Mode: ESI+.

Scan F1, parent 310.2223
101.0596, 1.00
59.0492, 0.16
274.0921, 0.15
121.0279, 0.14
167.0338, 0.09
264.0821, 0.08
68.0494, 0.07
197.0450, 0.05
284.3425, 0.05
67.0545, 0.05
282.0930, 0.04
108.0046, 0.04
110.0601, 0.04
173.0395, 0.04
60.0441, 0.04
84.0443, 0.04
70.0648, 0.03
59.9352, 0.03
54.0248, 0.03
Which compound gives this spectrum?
C14H32NO6+; most likely C14H28O6 as [M+NH4]+. No structure assigned. Elutes at 316 s.
Chance of each structure for C14H28O6 [M+NH4]+: CC(=O)OCC(C)OCC(C)OCC(C)OCC(C)O (in silico) 0.06; CC(=O)OC(C)COC(C)COC(C)COC(C)CO (in silico) 0.04; something else 0.90
Annotated peaks: 59.0492: C3H7O+; 67.0545: C5H7+; 101.0596: C5H9O2+; 121.0279: C7H5O2+ loss of C7H27NO4

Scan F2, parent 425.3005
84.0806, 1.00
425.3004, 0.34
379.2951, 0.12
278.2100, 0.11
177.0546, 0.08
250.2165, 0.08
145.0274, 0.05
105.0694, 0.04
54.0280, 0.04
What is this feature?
C23H41N2O5+ fits the precursor and fragments; [M+H]+ of C23H40N2O5. Structure not assigned. Elutes at 318 s.
Annotated peaks: 84.0806: C5H10N+; 105.0694: C8H9+; 145.0274: C9H5O2+; 177.0546: C10H9O3+; 250.2165: C16H28NO+ loss of C7H13NO4; 278.2100: C17H28NO2+ loss of C6H13NO3; 379.2951: C22H39N2O3+ loss of CH2O2; 425.3004: C23H41N2O5+ precursor

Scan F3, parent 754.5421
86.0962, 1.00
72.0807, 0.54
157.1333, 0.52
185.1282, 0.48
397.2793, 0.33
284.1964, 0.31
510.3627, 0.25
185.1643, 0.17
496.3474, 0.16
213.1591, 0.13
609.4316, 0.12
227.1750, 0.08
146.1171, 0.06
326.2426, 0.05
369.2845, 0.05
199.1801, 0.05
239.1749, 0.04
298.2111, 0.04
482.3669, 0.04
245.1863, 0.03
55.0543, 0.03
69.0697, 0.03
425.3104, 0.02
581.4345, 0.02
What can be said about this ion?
C38H72N7O8+; most likely C38H71N7O8 as [M+H]+. No structure assigned. Elutes at 336 s.
Annotated peaks: 72.0807: C4H10N+; 86.0962: C5H12N+; 146.1171: C7H16NO2+; 157.1333: C8H17N2O+; 185.1282: C9H17N2O2+; 185.1643: C10H21N2O+; 199.1801: C11H23N2O+; 213.1591: C11H21N2O2+; 227.1750: C12H23N2O2+; 239.1749: C13H23N2O2+; 284.1964: C14H26N3O3+; 326.2426: C17H32N3O3+; 369.2845: C19H37N4O3+; 496.3474: C25H46N5O5+; 510.3627: C26H48N5O5+; 609.4316: C31H57N6O6+ loss of C7H15NO2

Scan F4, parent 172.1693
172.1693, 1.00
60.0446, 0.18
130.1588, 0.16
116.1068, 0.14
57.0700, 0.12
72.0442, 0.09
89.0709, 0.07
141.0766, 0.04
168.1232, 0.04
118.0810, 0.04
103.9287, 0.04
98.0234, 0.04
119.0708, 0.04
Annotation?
C10H22NO+; most likely C10H21NO as [M+H]+. No structure assigned. Class: Carboxylic acids and derivatives. Elutes at 363 s.
Chance of each structure for C10H21NO [M+H]+: N,N-Dibutylacetamide, CCCCN(CCCC)C(C)=O 0.50; something else 0.50
Annotated peaks: 57.0700: C4H9+ loss of C6H13NO; 60.0446: C2H6NO+ loss of C8H16; 72.0442: C3H6NO+ loss of C7H16; 116.1068: C6H14NO+ loss of C4H8; 130.1588: C8H20N+ loss of C2H2O; 172.1693: C10H22NO+ precursor

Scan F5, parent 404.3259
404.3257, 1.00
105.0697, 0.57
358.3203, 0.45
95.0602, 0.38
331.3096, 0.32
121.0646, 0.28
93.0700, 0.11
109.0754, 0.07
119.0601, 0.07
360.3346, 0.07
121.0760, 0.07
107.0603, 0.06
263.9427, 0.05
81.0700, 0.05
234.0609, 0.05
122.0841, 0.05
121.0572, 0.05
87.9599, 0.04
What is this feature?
Ion formula probably C24H42N3O2+. Elutes at 389 s.
Annotated peaks: 81.0700: C6H9+; 93.0700: C7H9+; 95.0602: C5H7N2+; 105.0697: C8H9+; 107.0603: C6H7N2+; 109.0754: C6H9N2+; 119.0601: C7H7N2+; 121.0646: C8H9O+; 121.0760: C7H9N2+; 331.3096: C22H39N2+ loss of C2H3NO2; 358.3203: C23H40N3+ loss of CH2O2; 404.3257: C24H42N3O2+ precursor

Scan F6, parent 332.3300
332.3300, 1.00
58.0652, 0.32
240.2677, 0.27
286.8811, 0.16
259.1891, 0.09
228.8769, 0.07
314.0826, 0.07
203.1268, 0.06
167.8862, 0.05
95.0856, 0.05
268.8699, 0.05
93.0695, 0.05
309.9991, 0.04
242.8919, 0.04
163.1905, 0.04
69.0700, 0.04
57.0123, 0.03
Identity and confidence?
[M]+ of C23H42N: Benzyl-dimethyl-tetradecylammonium, CCCCCCCCCCCCCC[N+](C)(C)Cc1ccccc1, or an isomer much like it. Elutes at 419 s.
Chance of each structure for C23H42N [M]+: Benzyl-dimethyl-tetradecylammonium, CCCCCCCCCCCCCC[N+](C)(C)Cc1ccccc1 0.92; something else 0.08
Annotated peaks: 58.0652: C3H8N+; 69.0700: C5H9+; 93.0695: C7H9+; 95.0856: C7H11+; 240.2677: C16H34N+ loss of C7H8; 332.3300: C23H42N+ precursor

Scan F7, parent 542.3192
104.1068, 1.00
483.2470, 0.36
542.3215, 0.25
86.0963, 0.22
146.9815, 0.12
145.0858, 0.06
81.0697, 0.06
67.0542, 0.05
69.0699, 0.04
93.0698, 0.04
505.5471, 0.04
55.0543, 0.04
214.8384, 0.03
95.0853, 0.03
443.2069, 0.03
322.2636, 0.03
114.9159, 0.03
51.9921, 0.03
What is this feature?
C26H50NNaO7P+; most likely C26H50NO7P as [M+Na]+. No structure assigned. Elutes at 434 s.
Annotated peaks: 67.0542: C5H7+; 69.0699: C5H9+; 81.0697: C6H9+; 86.0963: C5H12N+; 93.0698: C7H9+; 104.1068: C5H14NO+; 145.0858: C7H13O3+; 146.9815: C2H5NaO4P+; 483.2470: C23H41NaO7P+ loss of C3H9N; 542.3215: C26H50NNaO7P+ precursor

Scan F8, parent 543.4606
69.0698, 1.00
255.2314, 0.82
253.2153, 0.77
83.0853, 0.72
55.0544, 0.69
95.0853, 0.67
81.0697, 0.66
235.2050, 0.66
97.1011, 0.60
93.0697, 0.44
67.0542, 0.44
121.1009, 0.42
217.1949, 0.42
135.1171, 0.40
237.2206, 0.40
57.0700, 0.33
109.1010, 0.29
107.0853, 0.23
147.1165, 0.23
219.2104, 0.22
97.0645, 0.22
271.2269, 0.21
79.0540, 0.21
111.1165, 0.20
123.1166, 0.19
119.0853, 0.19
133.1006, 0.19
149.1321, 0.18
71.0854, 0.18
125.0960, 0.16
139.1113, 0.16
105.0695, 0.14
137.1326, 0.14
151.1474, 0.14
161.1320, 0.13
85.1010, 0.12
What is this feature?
Formula only (level 4): C32H62O6, [M+H]+. Elutes at 503 s.
Annotated peaks: 55.0544: C4H7+; 57.0700: C4H9+; 67.0542: C5H7+; 69.0698: C5H9+; 71.0854: C5H11+; 79.0540: C6H7+; 81.0697: C6H9+; 83.0853: C6H11+; 85.1010: C6H13+; 93.0697: C7H9+; 95.0853: C7H11+; 97.0645: C6H9O+; 97.1011: C7H13+; 105.0695: C8H9+; 107.0853: C8H11+; 109.1010: C8H13+; 111.1165: C8H15+; 119.0853: C9H11+; 121.1009: C9H13+; 123.1166: C9H15+; 125.0960: C8H13O+; 133.1006: C10H13+; 135.1171: C10H15+; 137.1326: C10H17+; 139.1113: C9H15O+; 147.1165: C11H15+; 149.1321: C11H17+; 151.1474: C11H19+; 161.1320: C12H17+; 217.1949: C16H25+; 219.2104: C16H27+; 235.2050: C16H27O+; 237.2206: C16H29O+; 253.2153: C16H29O2+; 255.2314: C16H31O2+; 271.2269: C16H31O3+

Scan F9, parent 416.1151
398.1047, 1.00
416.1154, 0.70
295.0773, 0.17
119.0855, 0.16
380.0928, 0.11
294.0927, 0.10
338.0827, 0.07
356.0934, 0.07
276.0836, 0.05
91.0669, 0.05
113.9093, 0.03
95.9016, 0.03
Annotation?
C15H23NNaO11+; most likely C15H23NO11 as [M+Na]+. No structure assigned. Another ion of the same compound would help confirm this. Elutes at 514 s.
Annotated peaks: 119.0855: C9H11+; 276.0836: C12H15NNaO5+ loss of C3H8O6; 295.0773: C12H16NaO7+ loss of C3H7NO4; 338.0827: C13H17NNaO8+ loss of C2H6O3; 356.0934: C13H19NNaO9+ loss of C2H4O2; 398.1047: C15H21NNaO10+ loss of H2O; 416.1154: C15H23NNaO11+ precursor

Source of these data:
Organism or sample type: Mus musculus
Mass spectrometer: Q Exactive
Genotype: wild type
Material: feces
Extract: 70% methanol
Dataset: BAAT knockout mouse metabolome
Keywords: Mouse, bile acid, BAAT
